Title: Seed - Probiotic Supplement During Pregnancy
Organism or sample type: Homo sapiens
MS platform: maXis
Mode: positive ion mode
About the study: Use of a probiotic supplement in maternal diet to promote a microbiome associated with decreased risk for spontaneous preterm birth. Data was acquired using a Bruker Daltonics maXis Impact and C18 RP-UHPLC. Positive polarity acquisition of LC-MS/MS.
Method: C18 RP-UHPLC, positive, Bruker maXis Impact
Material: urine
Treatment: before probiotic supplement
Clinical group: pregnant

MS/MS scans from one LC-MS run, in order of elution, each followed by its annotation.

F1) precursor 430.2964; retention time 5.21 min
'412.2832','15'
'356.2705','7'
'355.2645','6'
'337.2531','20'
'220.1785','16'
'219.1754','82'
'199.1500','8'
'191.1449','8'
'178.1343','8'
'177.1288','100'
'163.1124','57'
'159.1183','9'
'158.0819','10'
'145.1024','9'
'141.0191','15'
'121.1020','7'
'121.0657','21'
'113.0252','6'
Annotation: Composition C26H40NO4+; not identified further. Estimated probability 0.99.
Peaks:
- 121.0657 C8H9O+
- 121.1020 C9H13+
- 141.0191 C6H5O4+
- 145.1024 C11H13+
- 158.0819 C7H12NO3+
- 159.1183 C12H15+
- 163.1124 C11H15O+
- 177.1288 C12H17O+
- 191.1449 C13H19O+
- 199.1500 C15H19+
- 219.1754 C15H23O+
- 337.2531 C24H33O+ (loss of C2H7NO3)
- 355.2645 C24H35O2+ (loss of C2H5NO2)

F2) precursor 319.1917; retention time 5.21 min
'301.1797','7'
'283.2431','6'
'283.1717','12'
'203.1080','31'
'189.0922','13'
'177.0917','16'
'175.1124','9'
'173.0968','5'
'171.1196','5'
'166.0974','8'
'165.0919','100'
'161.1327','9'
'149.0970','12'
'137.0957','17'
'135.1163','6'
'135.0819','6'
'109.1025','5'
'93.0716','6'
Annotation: C19H27O4+; most likely C19H26O4 as [M+H]+. No structure assigned. Estimated probability 0.82.
Peaks:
- 109.1025 C8H13+
- 135.0819 C9H11O+
- 149.0970 C10H13O+
- 161.1327 C12H17+
- 165.0919 C10H13O2+
- 173.0968 C12H13O+
- 175.1124 C12H15O+
- 177.0917 C11H13O2+
- 189.0922 C12H13O2+
- 203.1080 C13H15O2+
- 283.1717 C19H23O2+ (loss of 2 H2O)
Ranked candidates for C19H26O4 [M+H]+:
- 12% Cc1c(C)c2c(c(C)c1O)C=CC(C)(CCCC(C)C(=O)O)O2 (in silico)
- 88% other

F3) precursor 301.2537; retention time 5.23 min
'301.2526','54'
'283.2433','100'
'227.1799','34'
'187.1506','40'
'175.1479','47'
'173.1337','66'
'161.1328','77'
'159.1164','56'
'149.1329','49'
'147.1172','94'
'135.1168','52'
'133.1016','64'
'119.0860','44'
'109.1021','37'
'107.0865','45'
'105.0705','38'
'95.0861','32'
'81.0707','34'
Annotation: Level 3: related to the [M+H-H2O]+ ion of Agatholal, C=C1CCC2C(C)(C=O)CCCC2(C)C1CCC(C)=CCO, with +CH2 (+14.0157 Da). That gives C21H33O+. Suggests one more CH2 (methylated form or homolog). The formula is firmer than the structure.
Peaks:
- 81.0707 C6H9+
- 95.0861 C7H11+
- 105.0705 C8H9+
- 107.0865 C8H11+
- 109.1021 C8H13+
- 119.0860 C9H11+
- 133.1016 C10H13+
- 135.1168 C10H15+
- 147.1172 C11H15+
- 149.1329 C11H17+
- 161.1328 C12H17+
- 173.1337 C13H17+
- 227.1799 C17H23+ (loss of C4H10O)
- 283.2433 C21H31+ (loss of H2O)
- 301.2526 C21H33O+ (precursor)

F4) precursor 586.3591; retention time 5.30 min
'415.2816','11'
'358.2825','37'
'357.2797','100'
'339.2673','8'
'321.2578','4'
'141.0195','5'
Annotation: C30H52NO10+; most likely C30H48O10 as [M+NH4]+. No structure assigned. Class: Steroids and steroid derivatives. Estimated probability 0.96.
Peaks:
- 141.0195 C6H5O4+
- 357.2797 C24H37O2+
Ranked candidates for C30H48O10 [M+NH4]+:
- 14% CC(CCC(=O)O)C1CCC2C3C(O)CC4CC(OC5OC(C(=O)O)C(O)C(O)C5O)CCC4(C)C3CCC12C
- 11% chenodeoxycholoyl-24-O-(beta-glucuronate), CC(CCC(=O)OC1OC(C(=O)O)C(O)C(O)C1O)C1CCC2C3C(O)CC4CC(O)CCC4(C)C3CCC12C
- 6% hyodeoxycholate 6-O-(beta-glucuronate), CC(CCC(=O)O)C1CCC2C3CC(OC4OC(C(=O)O)C(O)C(O)C4O)C4CC(O)CCC4(C)C3CCC12C
- 5% deoxycholic acid 3-glucuronide, CC(CCC(=O)O)C1CCC2C3CCC4CC(OC5OC(C(=O)O)C(O)C(O)C5O)CCC4(C)C3CC(O)C12C
- 64% other

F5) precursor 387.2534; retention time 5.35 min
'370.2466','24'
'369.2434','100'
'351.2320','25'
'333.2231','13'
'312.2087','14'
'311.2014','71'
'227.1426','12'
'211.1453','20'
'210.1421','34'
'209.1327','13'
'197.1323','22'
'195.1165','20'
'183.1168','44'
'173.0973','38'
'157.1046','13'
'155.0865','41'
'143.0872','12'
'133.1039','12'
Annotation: Composition C24H35O4+; not identified further. Estimated probability 1.00.
Peaks:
- 143.0872 C11H11+
- 155.0865 C12H11+
- 173.0973 C12H13O+
- 209.1327 C16H17+
- 210.1421 C16H18+•
- 311.2014 C21H27O2+ (loss of C3H8O2)
- 312.2087 C21H28O2+•
- 333.2231 C24H29O+ (loss of 3 H2O)
- 351.2320 C24H31O2+ (loss of 2 H2O)
- 369.2434 C24H33O3+ (loss of H2O)
Ranked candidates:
- 30% 12alpha-hydroxy-3-oxochola-4,6-dien-24-oate, CC(CCC(=O)O)C1CCC2C3C=CC4=CC(=O)CCC4(C)C3CC(O)C12C as [M+H]+
- 5% 7alpha,12alpha-dihydroxy-3-oxochol-4-en-24-oate, CC(CCC(=O)O)C1CCC2C3C(O)CC4=CC(=O)CCC4(C)C3CC(O)C12C as [M+H-H2O]+
- 65% other

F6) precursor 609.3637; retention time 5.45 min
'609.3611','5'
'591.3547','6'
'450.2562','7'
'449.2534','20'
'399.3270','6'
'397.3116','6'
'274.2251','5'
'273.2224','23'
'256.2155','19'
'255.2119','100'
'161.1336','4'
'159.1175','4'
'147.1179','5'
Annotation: C33H53O10+; most likely C33H52O10 as [M+H]+. No structure assigned. Class: Steroids and steroid derivatives. Estimated probability 0.98.
Peaks:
- 147.1179 C11H15+
- 159.1175 C12H15+
- 161.1336 C12H17+
- 255.2119 C19H27+
- 273.2224 C19H29O+
- 397.3116 C27H41O2+
- 399.3270 C27H43O2+
- 591.3547 C33H51O9+ (loss of H2O)
- 609.3611 C33H53O10+ (precursor)

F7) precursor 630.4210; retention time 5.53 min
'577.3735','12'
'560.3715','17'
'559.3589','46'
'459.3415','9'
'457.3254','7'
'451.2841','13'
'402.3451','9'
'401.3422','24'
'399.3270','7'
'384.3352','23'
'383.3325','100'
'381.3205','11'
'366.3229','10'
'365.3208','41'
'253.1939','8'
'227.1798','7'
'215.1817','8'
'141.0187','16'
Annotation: Not annotated.

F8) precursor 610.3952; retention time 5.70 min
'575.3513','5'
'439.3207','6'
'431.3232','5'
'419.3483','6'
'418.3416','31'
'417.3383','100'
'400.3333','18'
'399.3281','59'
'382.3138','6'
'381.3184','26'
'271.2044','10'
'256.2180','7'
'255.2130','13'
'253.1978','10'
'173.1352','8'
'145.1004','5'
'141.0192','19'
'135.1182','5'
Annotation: C33H56NO9+; most likely C33H52O9 as [M+NH4]+. No structure assigned. Estimated probability 0.93.
Peaks:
- 135.1182 C10H15+
- 141.0192 C6H5O4+
- 253.1978 C19H25+
- 255.2130 C19H27+
- 381.3184 C27H41O+
- 382.3138 C26H40NO+
- 399.3281 C27H43O2+
- 417.3383 C27H45O3+
